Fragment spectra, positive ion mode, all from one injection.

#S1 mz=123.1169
57.0702 8 [C4H9+ loss of C5H6]
67.0544 11 [C5H7+ loss of C4H8]
79.0543 5 [C6H7+ loss of C3H8]
81.0700 100 [C6H9+ loss of C3H6]
82.0733 5
95.0856 17 [C7H11+ loss of C2H4]
123.1169 86 [C9H15+ (precursor)]
Assignment: The ion is C9H15+. Observed at 3.8 min.

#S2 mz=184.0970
72.0809 12 [C4H10N+]
81.0699 11 [C6H9+]
100.0757 11 [C5H10NO+ loss of C4H4O2]
121.1012 13
125.0598 28 [C7H9O2+ loss of C2H5NO]
139.0754 36 [C8H11O2+ loss of CH3NO]
166.0862 9 [C9H12NO2+ loss of H2O]
167.0703 21 [C9H11O3+ loss of NH3]
167.1066 9
184.0969 100 [C9H14NO3+ (precursor)]
Assignment: Likely formula C9H13NO3 ([M+H]+, ion C9H14NO3+). Observed at 3.9 min.
Possible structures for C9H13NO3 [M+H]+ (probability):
- 3-Aipta, CC(=O)C1=C(O)C(C(C)C)NC1=O, p=15%
- none of these, p=85%

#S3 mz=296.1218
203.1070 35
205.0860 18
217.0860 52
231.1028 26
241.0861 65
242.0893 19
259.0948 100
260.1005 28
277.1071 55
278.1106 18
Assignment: Not annotated. Observed at 3.9 min.

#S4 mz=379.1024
227.0704 23 [C14H11O3+]
229.0860 39 [C14H13O3+]
255.0653 68 [C15H11O4+]
269.0810 100 [C16H13O4+]
273.0760 50 [C15H13O5+]
281.0809 35 [C17H13O4+ loss of CH6O5]
297.0759 42 [C17H13O5+ loss of CH6O4]
325.0706 24 [C18H13O6+ loss of 3 H2O]
343.0812 70 [C18H15O7+ loss of 2 H2O]
361.0917 28 [C18H17O8+ loss of H2O]
Assignment: Likely formula C18H18O9 ([M+H]+, ion C18H19O9+). Observed at 3.9 min.
Possible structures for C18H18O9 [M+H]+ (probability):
- Alternatain C, COc1cc(O)c2c(c1)C1=CC3OC(O)(C(=O)O)CC3(O)CC1(C)OC2=O, p=38%
- none of these, p=62%

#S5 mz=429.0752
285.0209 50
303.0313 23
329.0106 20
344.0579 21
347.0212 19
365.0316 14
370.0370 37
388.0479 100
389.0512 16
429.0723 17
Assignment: No annotation. Observed at 3.9 min.

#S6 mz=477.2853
85.0636 32
113.0583 27
281.1540 16
311.2005 19 [C21H27O2+]
405.2422 31 [C27H33O3+ loss of H8O4]
423.2528 52 [C27H35O4+ loss of 3 H2O]
441.2633 100 [C27H37O5+ loss of 2 H2O]
442.2668 18
459.2740 55 [C27H39O6+ loss of H2O]
477.2850 92 [C27H41O7+ (precursor)]
Assignment: The ion is C27H41O7+. Observed at 3.9 min.

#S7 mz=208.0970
55.0546 26 [C4H7+]
101.0598 62 [C5H9O2+]
108.0444 100 [C6H6NO+]
120.0808 34 [C8H10N+ loss of C3H4O3]
122.0601 33 [C7H8NO+ loss of C4H6O2]
148.0757 18 [C9H10NO+ loss of C2H4O2]
150.0914 22 [C9H12NO+ loss of C2H2O2]
162.0913 23 [C10H12NO+ loss of CH2O2]
180.1020 69 [C10H14NO2+ loss of CO]
208.0969 54 [C11H14NO3+ (precursor)]
Assignment: The ion is C11H14NO3+. Observed at 3.9 min.
Possible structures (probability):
- 5-[2-formyl-5-(hydroxymethyl)pyrrol-1-yl]pentanoic acid, O=Cc1ccc(CO)n1CCCCC(=O)O as [M+H-H2O]+ (in silico), p=6%
- CC(C)C1C(=O)OCc2ccc(C=O)n21 as [M+H]+, p=6%
- CC(CC(=O)O)Cn1c(C=O)ccc1CO as [M+H-H2O]+ (in silico), p=3%
- none of these, p=85%

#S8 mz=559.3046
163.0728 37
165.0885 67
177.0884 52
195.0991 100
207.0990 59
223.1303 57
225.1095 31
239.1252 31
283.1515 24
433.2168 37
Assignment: Unassigned. Observed at 3.9 min.

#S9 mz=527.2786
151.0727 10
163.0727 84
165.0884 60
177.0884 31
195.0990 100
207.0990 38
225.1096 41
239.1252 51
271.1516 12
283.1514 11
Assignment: Not annotated. Observed at 3.9 min.

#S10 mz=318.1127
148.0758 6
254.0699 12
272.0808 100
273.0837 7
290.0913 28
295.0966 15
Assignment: Unknown. Observed at 4.0 min.

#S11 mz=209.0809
85.0285 9 [C4H5O2+]
101.0599 7 [C5H9O2+]
108.0445 11
125.0598 8 [C7H9O2+ loss of C4H4O2]
149.0599 16 [C9H9O2+ loss of C2H4O2]
151.0391 100 [C8H7O3+ loss of C3H6O]
154.0499 18
167.0704 66 [C9H11O3+ loss of C2H2O]
191.0704 18 [C11H11O3+ loss of H2O]
209.0811 27 [C11H13O4+ (precursor)]
Assignment: The ion is C11H13O4+. Observed at 4.0 min.

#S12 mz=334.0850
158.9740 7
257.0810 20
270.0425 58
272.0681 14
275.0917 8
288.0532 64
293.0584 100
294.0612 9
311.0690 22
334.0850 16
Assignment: Unassigned. Observed at 4.0 min.

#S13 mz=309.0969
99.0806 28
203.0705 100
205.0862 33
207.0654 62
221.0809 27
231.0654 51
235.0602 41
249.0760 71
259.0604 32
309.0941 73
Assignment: Unassigned. Observed at 4.0 min.

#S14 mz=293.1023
69.0336 6
201.0912 7 [C13H13O2+ loss of C2H4O4]
229.0860 30 [C14H13O3+ loss of CH2O2 + H2O]
231.1017 9 [C14H15O3+ loss of CH2O3]
239.0703 6 [C15H11O3+ loss of 3 H2O]
247.0965 6 [C14H15O4+ loss of CH2O2]
257.0809 100 [C15H13O4+ loss of 2 H2O]
258.0843 8
275.0915 26 [C15H15O5+ loss of H2O]
293.1019 10 [C15H17O6+ (precursor)]
Assignment: Level 2: Altenuene | C15H16O6 | [M+H]+ | COc1cc(O)c2c(c1)C1=CC(O)C(O)CC1(C)OC2=O Regioisomers cannot be ruled out by MS2. Class: Benzopyrans. Observed at 4.0 min.

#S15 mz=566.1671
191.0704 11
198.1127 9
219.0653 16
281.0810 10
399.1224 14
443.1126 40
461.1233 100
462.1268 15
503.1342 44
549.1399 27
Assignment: Unknown. Observed at 4.0 min.

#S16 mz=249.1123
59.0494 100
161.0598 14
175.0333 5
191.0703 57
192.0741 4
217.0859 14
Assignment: No annotation. Observed at 4.0 min.

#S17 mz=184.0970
72.0808 10 [C4H10N+]
81.0699 13 [C6H9+]
100.0757 9 [C5H10NO+ loss of C4H4O2]
121.1012 16
125.0598 26 [C7H9O2+ loss of C2H5NO]
139.0754 35 [C8H11O2+ loss of CH3NO]
166.0860 10 [C9H12NO2+ loss of H2O]
167.0703 22 [C9H11O3+ loss of NH3]
167.1067 11
184.0968 100 [C9H14NO3+ (precursor)]
Assignment: The ion is C9H14NO3+. Observed at 4.0 min.

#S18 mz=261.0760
177.0911 12 [C11H13O2+ loss of C3O3]
187.0753 7 [C12H11O2+ loss of C2H2O3]
205.0861 14 [C12H13O3+ loss of C2O2]
215.0702 9 [C13H11O3+ loss of CH2O2]
217.0860 30 [C13H13O3+ loss of CO2]
219.0651 9 [C12H11O4+ loss of C2H2O]
233.0810 14 [C13H13O4+ loss of CO]
243.0290 8
243.0653 22 [C14H11O4+ loss of H2O]
261.0755 100 [C14H13O5+ (precursor)]
Assignment: Likely formula C14H12O5 ([M+H]+, ion C14H13O5+). Observed at 4.0 min.
Possible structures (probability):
- 1-deoxyrubralactone, COc1cc(O)c2c(=O)oc3c(c2c1)C(C)CC3=O as [M+H]+, p=18%
- Alternarienonic acid, COc1cc(O)c(C(=O)O)c(C2=C(C)CC(O)C2=O)c1 as [M+H-H2O]+, p=7%
- none of these, p=75%

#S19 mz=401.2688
81.0699 71 [C6H9+]
93.0699 70 [C7H9+]
95.0856 100 [C7H11+]
107.0856 79 [C8H11+]
109.1013 66 [C8H13+]
119.0856 51 [C9H11+]
121.1013 63 [C9H13+]
133.1013 58 [C10H13+]
383.2582 68 [C25H35O3+ loss of H2O]
401.2688 88 [C25H37O4+ (precursor)]
Assignment: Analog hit: terpestacin | CC1=CCC2(C)C(=O)C(=O)C(=C(C)CO)C2CCC(C)C(O)CCC(C)=CCC1 | [M+H]+ | delta -2.0157 | -H2. (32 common, 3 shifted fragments) So [M+H]+ of C25H36O4. Suggests two fewer hydrogens (one more ring or double bond). The link is tentative. Observed at 4.0 min.

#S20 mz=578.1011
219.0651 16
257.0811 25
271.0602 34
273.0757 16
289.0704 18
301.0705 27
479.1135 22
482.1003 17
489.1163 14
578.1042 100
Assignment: Unassigned. Observed at 4.1 min.

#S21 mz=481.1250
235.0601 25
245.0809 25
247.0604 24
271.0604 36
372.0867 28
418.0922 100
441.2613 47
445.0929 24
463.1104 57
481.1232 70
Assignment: Unassigned. Observed at 4.1 min.

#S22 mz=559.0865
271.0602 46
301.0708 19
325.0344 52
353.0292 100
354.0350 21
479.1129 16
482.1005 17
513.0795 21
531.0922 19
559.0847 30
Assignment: No annotation. Observed at 4.1 min.

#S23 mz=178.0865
58.0654 12 [C3H8N+]
106.0652 23 [C7H8N+ loss of C3H4O2]
119.0492 27 [C8H7O+ loss of C2H5NO]
122.0965 11 [C8H12N+ loss of C2O2]
132.0808 11 [C9H10N+ loss of CH2O2]
145.0285 12
150.0914 100 [C9H12NO+ loss of CO]
160.0757 19 [C10H10NO+ loss of H2O]
161.0598 12 [C10H9O2+ loss of NH3]
178.0863 87 [C10H12NO2+ (precursor)]
Assignment: The ion is C10H12NO2+. Possibly formed in the source. Observed at 4.1 min.

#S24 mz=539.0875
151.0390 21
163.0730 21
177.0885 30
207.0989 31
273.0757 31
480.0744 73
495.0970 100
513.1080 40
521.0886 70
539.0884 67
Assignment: No annotation. Observed at 4.1 min.

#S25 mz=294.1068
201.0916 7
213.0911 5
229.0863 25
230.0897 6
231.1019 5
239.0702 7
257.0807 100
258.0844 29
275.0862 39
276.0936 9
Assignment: Unknown. Observed at 4.2 min.

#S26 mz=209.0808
85.0285 9 [C4H5O2+]
125.0598 9 [C7H9O2+ loss of C4H4O2]
149.0598 17 [C9H9O2+ loss of C2H4O2]
151.0391 100 [C8H7O3+ loss of C3H6O]
152.0424 5
154.0500 6
167.0704 65 [C9H11O3+ loss of C2H2O]
191.0704 17 [C11H11O3+ loss of H2O]
209.0809 27 [C11H13O4+ (precursor)]
Assignment: The ion is C11H13O4+. Observed at 4.2 min.

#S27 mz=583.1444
231.0653 35 [C13H11O4+]
233.0446 21 [C12H9O5+]
459.1067 16 [C26H19O8+]
487.1024 20 [C27H19O9+ loss of C2H8O4]
501.1181 33 [C28H21O9+ loss of CH6O4]
529.1137 19 [C29H21O10+ loss of 3 H2O]
547.1241 100 [C29H23O11+ loss of 2 H2O]
548.1275 16
565.1339 94 [C29H25O12+ loss of H2O]
583.1481 43 [C29H27O13+ (precursor)]
Assignment: The ion is C29H27O13+. Observed at 4.2 min.

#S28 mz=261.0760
184.0520 6
187.0755 23 [C12H11O2+ loss of C2H2O3]
199.0755 5 [C13H11O2+ loss of CH2O3]
215.0704 22 [C13H11O3+ loss of CH2O2]
217.0860 27 [C13H13O3+ loss of CO2]
219.0652 5 [C12H11O4+ loss of C2H2O]
233.0810 16 [C13H13O4+ loss of CO]
243.0653 62 [C14H11O4+ loss of H2O]
244.0687 5
261.0758 100 [C14H13O5+ (precursor)]
Assignment: The ion is C14H13O5+. Observed at 4.2 min.

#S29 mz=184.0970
72.0809 7 [C4H10N+]
81.0700 12 [C6H9+]
100.0757 5 [C5H10NO+ loss of C4H4O2]
121.1012 14
125.0598 27 [C7H9O2+ loss of C2H5NO]
139.0755 35 [C8H11O2+ loss of CH3NO]
166.0861 9 [C9H12NO2+ loss of H2O]
167.0703 22 [C9H11O3+ loss of NH3]
167.1067 10
184.0968 100 [C9H14NO3+ (precursor)]
Assignment: Likely formula C9H13NO3 ([M+H]+, ion C9H14NO3+). Observed at 4.2 min.
Possible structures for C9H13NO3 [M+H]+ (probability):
- 3-Aipta, CC(=O)C1=C(O)C(C(C)C)NC1=O, p=20%
- none of these, p=80%

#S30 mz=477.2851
85.0649 22 [C5H9O+]
113.0598 16 [C6H9O2+]
311.2007 11 [C21H27O2+]
335.2007 13
405.2424 25 [C27H33O3+ loss of H8O4]
423.2531 37 [C27H35O4+ loss of 3 H2O]
441.2637 100 [C27H37O5+ loss of 2 H2O]
442.2670 20
459.2740 30 [C27H39O6+ loss of H2O]
477.2852 90 [C27H41O7+ (precursor)]
Assignment: The ion is C27H41O7+. Observed at 4.2 min.

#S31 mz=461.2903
85.0649 47 [C5H9O+]
113.0598 46 [C6H9O2+]
265.1590 19
283.1696 27 [C19H23O2+]
295.2057 15 [C21H27O+]
407.2581 55 [C27H35O3+ loss of 3 H2O]
425.2687 100 [C27H37O4+ loss of 2 H2O]
426.2722 20
443.2792 71 [C27H39O5+ loss of H2O]
461.2898 89 [C27H41O6+ (precursor)]
Assignment: The ion is C27H41O6+. Observed at 4.2 min.

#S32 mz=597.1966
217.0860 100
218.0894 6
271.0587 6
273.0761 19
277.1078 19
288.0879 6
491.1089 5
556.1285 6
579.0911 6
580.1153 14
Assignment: Unassigned. Observed at 4.3 min.

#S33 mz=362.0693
270.0581 8 [C15H12NO2S+ loss of C2H4O4]
285.0216 17 [C15H9O4S+ loss of C2H7NO2]
298.0532 13 [C16H12NO3S+ loss of CH2O2 + H2O]
303.0317 8 [C15H11O5S+ loss of C2H5NO]
326.0481 40 [C17H12NO4S+ loss of 2 H2O]
327.0511 5
344.0584 100 [C17H14NO5S+ loss of H2O]
345.0617 12
362.0691 59 [C17H16NO6S+ (precursor)]
Assignment: Likely formula C17H15NO6S ([M+H]+, ion C17H16NO6S+). Observed at 4.3 min.

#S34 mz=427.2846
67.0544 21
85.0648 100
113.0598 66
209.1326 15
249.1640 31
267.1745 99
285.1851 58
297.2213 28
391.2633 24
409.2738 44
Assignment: No annotation. Observed at 4.3 min.

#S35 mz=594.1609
175.0754 41 [C11H11O2+]
191.0704 46 [C11H11O3+]
203.0704 72 [C12H11O3+]
219.0653 95 [C12H11O4+]
247.0603 100 [C13H11O5+]
313.0706 49 [C17H13O6+]
347.0914 19 [C21H15O5+]
365.1015 20 [C21H17O6+]
541.1138 30 [C30H21O10+ loss of 2 H2O + NH3]
559.1236 39 [C30H23O11+ loss of H2O + NH3]
Assignment: Likely formula C30H24O12 ([M+NH4]+, ion C30H28NO12+). Observed at 4.4 min.

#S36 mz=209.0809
85.0284 9 [C4H5O2+]
125.0598 8 [C7H9O2+ loss of C4H4O2]
149.0598 16 [C9H9O2+ loss of C2H4O2]
151.0390 100 [C8H7O3+ loss of C3H6O]
152.0423 5
154.0499 5
167.0703 66 [C9H11O3+ loss of C2H2O]
178.0924 5
191.0703 17 [C11H11O3+ loss of H2O]
209.0809 29 [C11H13O4+ (precursor)]
Assignment: The ion is C11H13O4+. Observed at 4.4 min.

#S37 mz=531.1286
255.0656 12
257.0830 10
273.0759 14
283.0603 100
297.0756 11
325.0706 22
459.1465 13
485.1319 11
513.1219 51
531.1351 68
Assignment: Not annotated. Observed at 4.4 min.

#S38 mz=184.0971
72.0808 7 [C4H10N+]
81.0699 13 [C6H9+]
121.1012 14
125.0598 28 [C7H9O2+ loss of C2H5NO]
139.0754 35 [C8H11O2+ loss of CH3NO]
141.0546 6 [C7H9O3+ loss of C2H5N]
166.0859 9 [C9H12NO2+ loss of H2O]
167.0703 21 [C9H11O3+ loss of NH3]
167.1066 10
184.0968 100 [C9H14NO3+ (precursor)]
Assignment: Likely formula C9H13NO3 ([M+H]+, ion C9H14NO3+). Observed at 4.4 min.
Possible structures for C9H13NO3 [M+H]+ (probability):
- 3-Aipta, CC(=O)C1=C(O)C(C(C)C)NC1=O, p=20%
- none of these, p=80%

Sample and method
Sample origin: Alternaria
MS platform: Q Exactive
Method: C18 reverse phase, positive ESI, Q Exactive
Time: 3 weeks
Material: fungal culture extract
Extract: ethyl acetate
Project: Chemical and Genetic Fungal Diversity
Keywords: LCMS, ALTERNARIA
